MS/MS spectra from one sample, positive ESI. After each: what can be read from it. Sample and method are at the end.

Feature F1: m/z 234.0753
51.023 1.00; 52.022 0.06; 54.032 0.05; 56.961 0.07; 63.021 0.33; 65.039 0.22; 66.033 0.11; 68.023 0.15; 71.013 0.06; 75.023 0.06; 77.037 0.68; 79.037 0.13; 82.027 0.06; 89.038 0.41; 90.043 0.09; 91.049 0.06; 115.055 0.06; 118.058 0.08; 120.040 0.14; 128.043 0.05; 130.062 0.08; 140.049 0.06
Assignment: C12H12NO4+; most likely C12H11NO4 as [M+H]+. No structure assigned. RT 1.2 min.
Assigned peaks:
- 140.049 C10H6N+
- 115.055 C9H7+
- 89.038 C7H5+
- 82.027 C4H4NO+
- 77.037 C6H5+
- 71.013 C3H3O2+
- 66.033 C4H4N+
- 65.039 C5H5+
- 63.021 C5H3+
- 51.023 C4H3+

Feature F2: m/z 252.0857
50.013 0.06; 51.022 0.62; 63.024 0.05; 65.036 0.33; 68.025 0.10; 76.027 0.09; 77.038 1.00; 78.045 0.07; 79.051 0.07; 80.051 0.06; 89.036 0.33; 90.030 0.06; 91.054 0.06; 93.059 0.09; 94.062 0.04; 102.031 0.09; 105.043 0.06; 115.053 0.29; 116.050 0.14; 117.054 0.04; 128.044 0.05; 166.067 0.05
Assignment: Composition C12H14NO5+; not identified further. This ion alone may not settle the call. RT 1.2 min.
Assigned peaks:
- 116.050 C8H6N+
- 115.053 C9H7+
- 91.054 C7H7+
- 77.038 C6H5+
- 63.024 C5H3+
- 51.022 C4H3+

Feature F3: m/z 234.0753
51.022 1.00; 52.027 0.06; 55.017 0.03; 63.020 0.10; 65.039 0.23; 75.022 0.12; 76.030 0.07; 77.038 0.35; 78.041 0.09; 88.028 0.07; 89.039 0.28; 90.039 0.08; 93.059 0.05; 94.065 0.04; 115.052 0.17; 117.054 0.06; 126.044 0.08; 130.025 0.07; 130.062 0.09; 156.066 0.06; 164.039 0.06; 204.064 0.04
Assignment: Composition C12H12NO4+; not identified further. RT 1.2 min.
Assigned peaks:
- 115.052 C9H7+
- 89.039 C7H5+
- 77.038 C6H5+
- 65.039 C5H5+
- 51.022 C4H3+

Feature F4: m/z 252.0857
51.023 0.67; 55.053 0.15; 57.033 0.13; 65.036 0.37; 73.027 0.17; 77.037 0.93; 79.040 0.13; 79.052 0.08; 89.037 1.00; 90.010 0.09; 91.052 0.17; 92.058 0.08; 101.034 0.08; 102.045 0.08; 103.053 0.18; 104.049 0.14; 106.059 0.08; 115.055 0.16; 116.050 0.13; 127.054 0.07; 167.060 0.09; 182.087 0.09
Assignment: Composition C12H14NO5+; not identified further. This ion alone may not settle the call. RT 1.2 min.
Assigned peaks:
- 127.054 C10H7+
- 116.050 C8H6N+
- 115.055 C9H7+
- 104.049 C7H6N+
- 103.053 C8H7+
- 89.037 C7H5+
- 77.037 C6H5+
- 73.027 C3H5O2+
- 57.033 C3H5O+
- 55.053 C4H7+
- 51.023 C4H3+

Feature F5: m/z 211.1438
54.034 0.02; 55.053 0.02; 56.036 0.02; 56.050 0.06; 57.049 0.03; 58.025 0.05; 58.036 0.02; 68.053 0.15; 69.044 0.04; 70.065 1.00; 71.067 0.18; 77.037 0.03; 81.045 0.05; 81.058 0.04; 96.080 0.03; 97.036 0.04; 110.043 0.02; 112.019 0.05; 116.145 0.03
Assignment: C11H19N2O2+; most likely C11H18N2O2 as [M+H]+. No structure assigned. Class: Carboxylic acids and derivatives. RT 1.2 min.
Assigned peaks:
- 81.045 C4H5N2+
- 70.065 C4H8N+
- 56.050 C3H6N+
Possible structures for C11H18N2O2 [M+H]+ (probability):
- Cyclo(proline-leucine), CC(C)CC1NC(=O)C2CCCN2C1=O 49%
- not listed 51%

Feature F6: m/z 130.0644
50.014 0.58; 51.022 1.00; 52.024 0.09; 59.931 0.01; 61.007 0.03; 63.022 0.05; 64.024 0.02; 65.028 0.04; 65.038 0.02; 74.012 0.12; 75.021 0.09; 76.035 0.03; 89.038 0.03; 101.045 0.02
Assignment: Putatively Quinoline (C9H7N, [M+H]+): c1ccc2ncccc2c1. Compound class: Organoheterocyclic compounds > Quinolines and derivatives. RT 1.2 min.
Assigned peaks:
- 63.022 C5H3+
- 51.022 C4H3+

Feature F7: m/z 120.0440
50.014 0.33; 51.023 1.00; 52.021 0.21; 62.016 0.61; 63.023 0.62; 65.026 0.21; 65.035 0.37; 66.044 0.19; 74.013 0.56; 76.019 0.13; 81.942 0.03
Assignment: Composition C7H6NO+; not identified further. RT 1.3 min.
Assigned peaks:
- 63.023 C5H3+
- 51.023 C4H3+

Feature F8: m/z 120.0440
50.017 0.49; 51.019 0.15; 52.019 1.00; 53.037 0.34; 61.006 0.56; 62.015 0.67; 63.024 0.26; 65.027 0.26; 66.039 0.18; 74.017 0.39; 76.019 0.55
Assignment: Composition C7H6NO+; not identified further. RT 1.3 min.
Assigned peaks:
- 63.024 C5H3+
- 53.037 C4H5+
- 52.019 C3H2N+

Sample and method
Organism or sample type: Antarctic bacteria
Mass spectrometer: Agilent QTOF
Preparation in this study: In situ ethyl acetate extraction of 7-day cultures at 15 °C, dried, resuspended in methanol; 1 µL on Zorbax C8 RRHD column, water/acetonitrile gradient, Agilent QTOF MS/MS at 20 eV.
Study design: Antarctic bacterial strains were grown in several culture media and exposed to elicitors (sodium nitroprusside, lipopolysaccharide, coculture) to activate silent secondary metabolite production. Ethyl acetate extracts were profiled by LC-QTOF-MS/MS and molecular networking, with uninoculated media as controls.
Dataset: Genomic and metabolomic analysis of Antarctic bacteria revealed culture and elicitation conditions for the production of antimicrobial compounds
Tags: Metabolome, Antarctic, Bacteria
